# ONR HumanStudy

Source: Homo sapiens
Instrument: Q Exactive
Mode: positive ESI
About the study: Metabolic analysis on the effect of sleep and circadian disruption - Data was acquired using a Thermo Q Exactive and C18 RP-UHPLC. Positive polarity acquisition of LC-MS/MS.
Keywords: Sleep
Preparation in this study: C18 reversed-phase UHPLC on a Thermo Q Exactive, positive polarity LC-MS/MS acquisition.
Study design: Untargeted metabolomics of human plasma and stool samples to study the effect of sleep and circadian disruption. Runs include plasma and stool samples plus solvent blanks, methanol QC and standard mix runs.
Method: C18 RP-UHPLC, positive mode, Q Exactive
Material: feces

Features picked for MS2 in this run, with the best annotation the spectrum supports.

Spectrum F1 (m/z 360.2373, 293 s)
x: 109.1012 intensity: 100 ion: C8H13+, x: 189.1121 intensity: 90 ion: C9H17O4+, x: 325.2007 intensity: 82 ion: C18H29O5+ (loss of H2O + NH3), x: 95.0855 intensity: 69 ion: C7H11+, x: 155.1066 intensity: 69 ion: C9H15O2+, x: 125.0961 intensity: 58, x: 227.1277 intensity: 40 ion: C12H19O4+, x: 97.1011 intensity: 34 ion: C7H13+, x: 137.0980 intensity: 33, x: 343.2112 intensity: 32 ion: C18H31O6+ (loss of NH3), x: 67.0545 intensity: 29 ion: C5H7+, x: 107.0866 intensity: 27 ion: C8H11+, x: 209.1537 intensity: 26 ion: C13H21O2+, x: 57.0703 intensity: 25 ion: C4H9+, x: 171.1017 intensity: 24 ion: C9H15O3+, x: 201.1517 intensity: 24, x: 81.0707 intensity: 24 ion: C6H9+, x: 93.0698 intensity: 24 ion: C7H9+
Call: Likely formula C18H30O6 ([M+NH4]+, ion C18H34NO6+).

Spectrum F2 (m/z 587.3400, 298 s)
x: 227.1275 intensity: 100 ion: C12H19O4+, x: 125.0961 intensity: 89, x: 59.0495 intensity: 65 ion: C3H7O+, x: 97.1011 intensity: 62 ion: C7H13+, x: 189.1121 intensity: 61 ion: C9H17O4+, x: 109.1012 intensity: 45 ion: C8H13+, x: 107.0855 intensity: 33 ion: C8H11+, x: 67.0545 intensity: 32 ion: C5H7+, x: 81.0699 intensity: 27 ion: C6H9+, x: 95.0854 intensity: 24 ion: C7H11+, x: 399.2383 intensity: 24 ion: C21H35O7+, x: 93.0698 intensity: 21 ion: C7H9+, x: 83.0856 intensity: 21 ion: C6H11+, x: 153.0909 intensity: 21 ion: C9H13O2+, x: 123.0806 intensity: 19, x: 55.0546 intensity: 19 ion: C4H7+, x: 245.1373 intensity: 18 ion: C12H21O5+, x: 121.1011 intensity: 18 ion: C9H13+
Call: Composition C30H51O11+; not identified further. This ion alone may not settle the call.

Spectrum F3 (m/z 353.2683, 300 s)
x: 261.2206 intensity: 100 ion: C18H29O+ (loss of C3H8O3), x: 81.0699 intensity: 64 ion: C6H9+, x: 95.0854 intensity: 63 ion: C7H11+, x: 243.2102 intensity: 48 ion: C18H27+, x: 67.0545 intensity: 42 ion: C5H7+, x: 121.1012 intensity: 42 ion: C9H13+, x: 93.0698 intensity: 41 ion: C7H9+, x: 107.0855 intensity: 39 ion: C8H11+, x: 135.1168 intensity: 37 ion: C10H15+, x: 149.1324 intensity: 36 ion: C11H17+, x: 109.1012 intensity: 32 ion: C8H13+, x: 163.1479 intensity: 26 ion: C12H19+, x: 173.1324 intensity: 23 ion: C13H17+, x: 79.0543 intensity: 22 ion: C6H7+, x: 262.2240 intensity: 21, x: 131.0856 intensity: 21 ion: C10H11+, x: 145.1012 intensity: 20 ion: C11H13+, x: 159.1167 intensity: 18 ion: C12H15+
Call: Likely formula C21H36O4 ([M+H]+, ion C21H37O4+).

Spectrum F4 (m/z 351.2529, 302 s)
x: 179.1430 intensity: 100 ion: C12H19O+, x: 71.0857 intensity: 82 ion: C5H11+, x: 81.0699 intensity: 63 ion: C6H9+, x: 99.0803 intensity: 61 ion: C6H11O+, x: 95.0854 intensity: 61 ion: C7H11+, x: 93.0698 intensity: 60 ion: C7H9+, x: 135.1168 intensity: 53 ion: C10H15+, x: 107.0855 intensity: 51 ion: C8H11+, x: 121.1011 intensity: 48 ion: C9H13+, x: 67.0545 intensity: 40 ion: C5H7+, x: 277.2153 intensity: 37 ion: C18H29O2+ (loss of C3H6O2), x: 79.0543 intensity: 37 ion: C6H7+, x: 261.2206 intensity: 36 ion: C18H29O+ (loss of C3H6O3), x: 351.2520 intensity: 33 ion: C21H35O4+ precursor, x: 109.1012 intensity: 28 ion: C8H13+, x: 151.1117 intensity: 28 ion: C10H15O+, x: 149.1324 intensity: 27 ion: C11H17+, x: 105.0698 intensity: 26 ion: C8H9+
Call: Composition C21H35O4+; not identified further.

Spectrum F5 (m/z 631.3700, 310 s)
x: 227.1275 intensity: 100 ion: C12H19O4+, x: 125.0961 intensity: 94, x: 97.1011 intensity: 51 ion: C7H13+, x: 107.0854 intensity: 50 ion: C8H11+, x: 189.1126 intensity: 43 ion: C9H17O4+, x: 109.1012 intensity: 39 ion: C8H13+, x: 81.0699 intensity: 38 ion: C6H9+, x: 95.0854 intensity: 33 ion: C7H11+, x: 121.1026 intensity: 31 ion: C9H13+, x: 83.0856 intensity: 30 ion: C6H11+, x: 93.0698 intensity: 29 ion: C7H9+, x: 163.1116 intensity: 28 ion: C11H15O+, x: 153.0909 intensity: 27 ion: C9H13O2+, x: 89.0597 intensity: 26 ion: C4H9O2+, x: 99.0804 intensity: 24 ion: C6H11O+, x: 67.0545 intensity: 23 ion: C5H7+, x: 447.3460 intensity: 22 ion: C28H47O4+, x: 133.1012 intensity: 22 ion: C10H13+
Call: Composition C32H55O12+; not identified further. This ion alone may not settle the call.

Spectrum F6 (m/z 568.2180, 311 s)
x: 149.0597 intensity: 100 ion: C9H9O2+, x: 193.0860 intensity: 23 ion: C11H13O3+, x: 105.0334 intensity: 14 ion: C7H5O+, x: 150.0630 intensity: 11, x: 89.0596 intensity: 6 ion: C4H9O2+, x: 194.0894 intensity: 3, x: 125.0961 intensity: 3, x: 133.0860 intensity: 2, x: 95.0854 intensity: 2, x: 71.0857 intensity: 2, x: 87.0440 intensity: 2
Call: Likely formula C30H30O10 ([M+NH4]+, ion C30H34NO10+).
Chance of each structure for C30H30O10 [M+NH4]+: O=C(OCCOCCOC(=O)c1ccccc1C(=O)OCCOCCOC(=O)c1ccccc1)c1ccccc1 (in silico) (18%); something else (82%)

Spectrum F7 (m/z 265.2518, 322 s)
x: 265.2520 intensity: 100 ion: C18H33O+ precursor, x: 95.0854 intensity: 87 ion: C7H11+, x: 69.0701 intensity: 68 ion: C5H9+, x: 81.0699 intensity: 63 ion: C6H9+, x: 83.0856 intensity: 61 ion: C6H11+, x: 109.1013 intensity: 54 ion: C8H13+, x: 97.1011 intensity: 51 ion: C7H13+, x: 247.2415 intensity: 48 ion: C18H31+ (loss of H2O), x: 98.9841 intensity: 42, x: 135.1168 intensity: 39 ion: C10H15+, x: 57.0703 intensity: 37 ion: C4H9+, x: 121.1012 intensity: 36 ion: C9H13+, x: 67.0545 intensity: 29 ion: C5H7+, x: 107.0867 intensity: 28 ion: C8H11+, x: 93.0698 intensity: 26 ion: C7H9+, x: 149.1325 intensity: 26 ion: C11H17+, x: 55.0547 intensity: 26 ion: C4H7+, x: 71.0858 intensity: 25 ion: C5H11+
Call: Composition C18H33O+; not identified further. Likely class: Fatty Acyls.

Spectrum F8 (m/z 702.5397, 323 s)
x: 89.0596 intensity: 100 ion: C4H9O2+, x: 133.0860 intensity: 61 ion: C6H13O3+, x: 71.0857 intensity: 42 ion: C5H11+, x: 57.0703 intensity: 40 ion: C4H9+, x: 85.1012 intensity: 29 ion: C6H13+, x: 177.1121 intensity: 17 ion: C8H17O4+, x: 87.0440 intensity: 11 ion: C4H7O2+, x: 117.0910 intensity: 9 ion: C6H13O2+, x: 73.0650 intensity: 8 ion: C4H9O+, x: 227.1274 intensity: 8 ion: C12H19O4+, x: 447.3468 intensity: 7, x: 97.1011 intensity: 7 ion: C7H13+, x: 69.0701 intensity: 7 ion: C5H9+, x: 125.0961 intensity: 6, x: 83.0855 intensity: 5 ion: C6H11+, x: 90.0629 intensity: 4, x: 99.1167 intensity: 4 ion: C7H15+, x: 111.1168 intensity: 4
Call: Likely formula C35H72O12 ([M+NH4]+, ion C35H76NO12+). Likely class: Organooxygen compounds.
Chance of each structure for C35H72O12 [M+NH4]+: CCCCCCCCCCCCCOCCOCCOCCOCCOCCOCCOCCOCCOCCOCCOCCO (30%); CC(C)CCCCCCCCCCOCCOCCOCCOCCOCCOCCOCCOCCOCCOCCOCCO (8%); something else (62%)

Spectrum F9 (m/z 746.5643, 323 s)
x: 89.0596 intensity: 100 ion: C4H9O2+, x: 133.0860 intensity: 60 ion: C6H13O3+, x: 71.0857 intensity: 41 ion: C5H11+, x: 57.0703 intensity: 37 ion: C4H9+, x: 85.1011 intensity: 29 ion: C6H13+, x: 177.1121 intensity: 17 ion: C8H17O4+, x: 87.0440 intensity: 13 ion: C4H7O2+, x: 117.0910 intensity: 11 ion: C6H13O2+, x: 73.0650 intensity: 9 ion: C4H9O+, x: 97.1011 intensity: 7 ion: C7H13+, x: 227.1274 intensity: 7 ion: C12H19O4+, x: 447.3468 intensity: 7, x: 69.0701 intensity: 6 ion: C5H9+, x: 83.0855 intensity: 6 ion: C6H11+, x: 125.0961 intensity: 6, x: 99.1168 intensity: 5 ion: C7H15+, x: 111.1167 intensity: 5 ion: C8H15+, x: 90.0629 intensity: 4
Call: Likely formula C37H76O13 ([M+NH4]+, ion C37H80NO13+). Likely class: Organooxygen compounds.
Chance of each structure for C37H76O13 [M+NH4]+: CCCCCCCCCCCCCOCCOCCOCCOCCOCCOCCOCCOCCOCCOCCOCCOCCO (30%); CC(C)CCCCCCCCCCOCCOCCOCCOCCOCCOCCOCCOCCOCCOCCOCCOCCO (6%); something else (64%)

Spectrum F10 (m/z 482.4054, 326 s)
x: 89.0596 intensity: 100, x: 133.0859 intensity: 61, x: 71.0857 intensity: 45 ion: C5H11+, x: 57.0703 intensity: 44 ion: C4H9+, x: 85.1011 intensity: 33 ion: C6H13+, x: 283.1741 intensity: 20 ion: C12H27O7+, x: 177.1120 intensity: 18, x: 465.3784 intensity: 15 ion: C25H53O7+ (loss of NH3), x: 466.3820 intensity: 5, x: 69.0701 intensity: 5 ion: C5H9+, x: 99.1167 intensity: 5 ion: C7H15+, x: 90.0629 intensity: 5, x: 134.0893 intensity: 4, x: 447.3468 intensity: 4, x: 111.1168 intensity: 4, x: 97.1012 intensity: 3, x: 83.0855 intensity: 3, x: 73.0649 intensity: 3
Call: Likely formula C25H52O7 ([M+NH4]+, ion C25H56NO7+). Likely class: Organooxygen compounds.
Chance of each structure for C25H52O7 [M+NH4]+: CCCCCCCCCCCCCOCCOCCOCCOCCOCCOCCO (30%); CC(C)CCCCCCCCCCOCCOCCOCCOCCOCCOCCO (11%); something else (59%)

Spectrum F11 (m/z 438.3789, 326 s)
x: 89.0596 intensity: 100, x: 133.0859 intensity: 67, x: 71.0857 intensity: 49 ion: C5H11+, x: 57.0703 intensity: 44 ion: C4H9+, x: 239.1484 intensity: 36 ion: C10H23O6+, x: 85.1011 intensity: 32 ion: C6H13+, x: 421.3519 intensity: 28 ion: C23H49O6+ (loss of NH3), x: 177.1120 intensity: 13, x: 422.3555 intensity: 9, x: 151.0965 intensity: 5 ion: C6H15O4+, x: 240.1519 intensity: 5, x: 134.0893 intensity: 5, x: 69.0701 intensity: 5 ion: C5H9+, x: 90.0629 intensity: 5, x: 99.1167 intensity: 5 ion: C7H15+, x: 195.1227 intensity: 4, x: 83.0856 intensity: 3, x: 111.1167 intensity: 3
Call: Likely formula C23H48O6 ([M+NH4]+, ion C23H52NO6+). Likely class: Organooxygen compounds.
Chance of each structure for C23H48O6 [M+NH4]+: 2-[2-[2-[2-(2-tridecoxyethoxy)ethoxy]ethoxy]ethoxy]ethanol, CCCCCCCCCCCCCOCCOCCOCCOCCOCCO (30%); something else (70%)

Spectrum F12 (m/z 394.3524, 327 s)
x: 89.0596 intensity: 100, x: 195.1227 intensity: 65 ion: C8H19O5+, x: 71.0857 intensity: 59 ion: C5H11+, x: 57.0703 intensity: 53 ion: C4H9+, x: 133.0859 intensity: 48, x: 377.3259 intensity: 42 ion: C21H45O5+ (loss of NH3), x: 85.1011 intensity: 38 ion: C6H13+, x: 378.3294 intensity: 14, x: 177.1120 intensity: 13, x: 196.1261 intensity: 8, x: 107.0702 intensity: 7 ion: C4H11O3+, x: 151.0964 intensity: 7 ion: C6H15O4+, x: 90.0629 intensity: 5, x: 69.0700 intensity: 5 ion: C5H9+, x: 184.0733 intensity: 4, x: 99.1167 intensity: 4 ion: C7H15+, x: 81.0699 intensity: 4, x: 134.0892 intensity: 4
Call: Likely formula C21H44O5 ([M+NH4]+, ion C21H48NO5+). Likely class: Organooxygen compounds.
Chance of each structure for C21H44O5 [M+NH4]+: 2-[2-[2-(2-tridecoxyethoxy)ethoxy]ethoxy]ethanol, CCCCCCCCCCCCCOCCOCCOCCOCCO (30%); 2-[2-[2-[2-(11-methyldodecoxy)ethoxy]ethoxy]ethoxy]ethanol, CC(C)CCCCCCCCCCOCCOCCOCCOCCO (5%); something else (65%)

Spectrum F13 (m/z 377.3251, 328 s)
x: 89.0596 intensity: 100, x: 71.0858 intensity: 63 ion: C5H11+, x: 57.0703 intensity: 58 ion: C4H9+, x: 133.0859 intensity: 39, x: 85.1011 intensity: 37 ion: C6H13+, x: 195.1229 intensity: 36 ion: C8H19O5+, x: 95.0854 intensity: 16 ion: C7H11+, x: 81.0706 intensity: 14 ion: C6H9+, x: 109.1022 intensity: 13 ion: C8H13+, x: 99.0813 intensity: 12 ion: C6H11O+, x: 184.0760 intensity: 11, x: 125.0975 intensity: 11, x: 107.0867 intensity: 11 ion: C8H11+, x: 377.3254 intensity: 9 ion: C21H45O5+ precursor, x: 97.1020 intensity: 9 ion: C7H13+, x: 83.0861 intensity: 9 ion: C6H11+, x: 109.0658 intensity: 9 ion: C7H9O+, x: 121.1022 intensity: 8 ion: C9H13+
Call: Likely formula C21H44O5 ([M+H]+, ion C21H45O5+). Likely class: Organooxygen compounds.
Chance of each structure for C21H44O5 [M+H]+: 2-[2-[2-(2-tridecoxyethoxy)ethoxy]ethoxy]ethanol, CCCCCCCCCCCCCOCCOCCOCCOCCO (32%); something else (68%)

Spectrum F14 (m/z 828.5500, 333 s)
x: 184.0734 intensity: 100 ion: C5H15NO4P+, x: 125.0964 intensity: 13, x: 227.1274 intensity: 13 ion: C12H19O4+, x: 86.0964 intensity: 11 ion: C5H12N+, x: 81.0700 intensity: 10 ion: C6H9+, x: 95.0855 intensity: 9 ion: C7H11+, x: 107.0855 intensity: 9 ion: C8H11+, x: 109.1011 intensity: 8 ion: C8H13+, x: 189.1123 intensity: 7 ion: C9H17O4+, x: 97.1010 intensity: 6 ion: C7H13+, x: 93.0698 intensity: 6 ion: C7H9+, x: 67.0545 intensity: 6 ion: C5H7+, x: 121.1012 intensity: 6 ion: C9H13+, x: 111.0804 intensity: 6 ion: C7H11O+, x: 83.0855 intensity: 6 ion: C6H11+, x: 124.9998 intensity: 5 ion: C2H6O4P+, x: 99.0804 intensity: 5 ion: C6H11O+, x: 151.1119 intensity: 5 ion: C10H15O+
Call: PC 40:9, C48H78NO8P, [M+H]+; phosphatidylcholine by its class-specific fragments.

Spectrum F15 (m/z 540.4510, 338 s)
x: 89.0596 intensity: 100, x: 133.0860 intensity: 54, x: 71.0857 intensity: 25 ion: C5H11+, x: 57.0703 intensity: 22 ion: C4H9+, x: 177.1124 intensity: 18, x: 85.1012 intensity: 17 ion: C6H13+, x: 81.0699 intensity: 10 ion: C6H9+, x: 327.2002 intensity: 8 ion: C14H31O8+, x: 73.0649 intensity: 8 ion: C4H9O+, x: 101.0595 intensity: 7 ion: C5H9O2+, x: 97.1011 intensity: 7 ion: C7H13+, x: 447.3483 intensity: 7, x: 83.0856 intensity: 7 ion: C6H11+, x: 95.0856 intensity: 6 ion: C7H11+, x: 109.1011 intensity: 6 ion: C8H13+, x: 183.1043 intensity: 6, x: 107.0854 intensity: 6 ion: C8H11+, x: 87.0440 intensity: 6 ion: C4H7O2+
Call: Likely formula C28H58O8 ([M+NH4]+, ion C28H62NO8+). Likely class: Organooxygen compounds.
Chance of each structure for C28H58O8 [M+NH4]+: CCCCCCCCCCCCCCOCCOCCOCCOCCOCCOCCOCCO (53%); something else (47%)

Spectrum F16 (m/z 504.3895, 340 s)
x: 213.1120 intensity: 100 ion: C11H17O4+, x: 469.3524 intensity: 80 ion: C27H49O6+ (loss of H2O + NH3), x: 313.2724 intensity: 58 ion: C19H37O3+, x: 83.0855 intensity: 53 ion: C6H11+, x: 231.1224 intensity: 53 ion: C11H19O5+, x: 175.0965 intensity: 51 ion: C8H15O4+, x: 111.0804 intensity: 30 ion: C7H11O+, x: 57.0703 intensity: 29 ion: C4H9+, x: 470.3550 intensity: 27, x: 157.0859 intensity: 22 ion: C8H13O3+, x: 71.0858 intensity: 17 ion: C5H11+, x: 314.2760 intensity: 17, x: 95.0854 intensity: 17 ion: C7H11+, x: 81.0700 intensity: 14 ion: C6H9+, x: 214.1155 intensity: 13, x: 85.1013 intensity: 12 ion: C6H13+, x: 109.1012 intensity: 12 ion: C8H13+, x: 89.0596 intensity: 10
Call: Likely formula C27H50O7 ([M+NH4]+, ion C27H54NO7+). Likely class: Glycerolipids.

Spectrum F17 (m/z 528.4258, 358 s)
x: 209.1172 intensity: 100 ion: C12H17O3+, x: 493.3888 intensity: 65 ion: C30H53O5+ (loss of H2O + NH3), x: 81.0698 intensity: 28 ion: C6H9+, x: 494.3926 intensity: 28, x: 191.1064 intensity: 24 ion: C12H15O2+, x: 167.1065 intensity: 24 ion: C10H15O2+, x: 149.0961 intensity: 22 ion: C10H13O+, x: 89.0597 intensity: 19, x: 163.1113 intensity: 16 ion: C11H15O+, x: 210.1203 intensity: 15, x: 101.0606 intensity: 14 ion: C5H9O2+, x: 71.0858 intensity: 12 ion: C5H11+, x: 109.1012 intensity: 12 ion: C8H13+, x: 133.0861 intensity: 11, x: 125.0610 intensity: 11 ion: C7H9O2+, x: 57.0703 intensity: 11 ion: C4H9+, x: 85.1020 intensity: 8 ion: C6H13+, x: 129.0560 intensity: 7 ion: C6H9O3+
Call: Likely formula C30H54O6 ([M+NH4]+, ion C30H58NO6+).

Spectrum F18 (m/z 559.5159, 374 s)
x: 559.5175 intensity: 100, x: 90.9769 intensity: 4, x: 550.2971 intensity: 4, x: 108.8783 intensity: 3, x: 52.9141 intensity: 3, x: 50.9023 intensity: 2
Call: Unknown.

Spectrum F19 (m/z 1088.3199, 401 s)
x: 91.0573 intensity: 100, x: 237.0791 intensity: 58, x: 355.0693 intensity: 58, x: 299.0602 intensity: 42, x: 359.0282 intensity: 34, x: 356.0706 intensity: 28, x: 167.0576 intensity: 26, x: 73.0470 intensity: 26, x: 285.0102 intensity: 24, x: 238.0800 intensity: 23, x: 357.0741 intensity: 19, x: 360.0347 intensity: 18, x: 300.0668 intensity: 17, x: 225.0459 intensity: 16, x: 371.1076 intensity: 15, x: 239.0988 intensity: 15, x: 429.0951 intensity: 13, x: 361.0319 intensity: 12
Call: No confident match or formula.

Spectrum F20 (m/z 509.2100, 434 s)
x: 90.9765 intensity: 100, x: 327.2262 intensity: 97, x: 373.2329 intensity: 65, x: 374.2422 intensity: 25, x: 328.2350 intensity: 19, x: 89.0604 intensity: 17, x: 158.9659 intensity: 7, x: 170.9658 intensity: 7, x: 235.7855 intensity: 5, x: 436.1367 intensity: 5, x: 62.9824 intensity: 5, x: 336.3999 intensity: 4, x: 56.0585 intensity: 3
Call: Not annotated.

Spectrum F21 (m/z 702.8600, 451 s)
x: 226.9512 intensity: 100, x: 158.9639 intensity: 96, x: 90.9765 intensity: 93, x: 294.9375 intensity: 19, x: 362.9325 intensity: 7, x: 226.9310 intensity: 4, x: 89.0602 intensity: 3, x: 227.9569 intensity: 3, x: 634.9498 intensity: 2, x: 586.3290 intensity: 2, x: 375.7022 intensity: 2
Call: Unassigned.

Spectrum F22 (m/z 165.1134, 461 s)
x: 148.0869 intensity: 100 ion: C8H10N3+ (loss of NH3), x: 107.0603 intensity: 79 ion: C6H7N2+ (loss of C2H6N2), x: 165.1135 intensity: 57 ion: C8H13N4+ precursor, x: 124.0870 intensity: 50 ion: C6H10N3+ (loss of C2H3N), x: 83.0604 intensity: 20 ion: C4H7N2+ (loss of C4H6N2), x: 149.0910 intensity: 10, x: 108.0636 intensity: 6, x: 66.0341 intensity: 4 ion: C4H4N+ (loss of C4H9N3), x: 59.0608 intensity: 4 ion: C2H7N2+, x: 125.0822 intensity: 4, x: 125.0710 intensity: 3, x: 120.0808 intensity: 2, x: 125.0905 intensity: 2
Call: Composition C8H13N4+; not identified further.
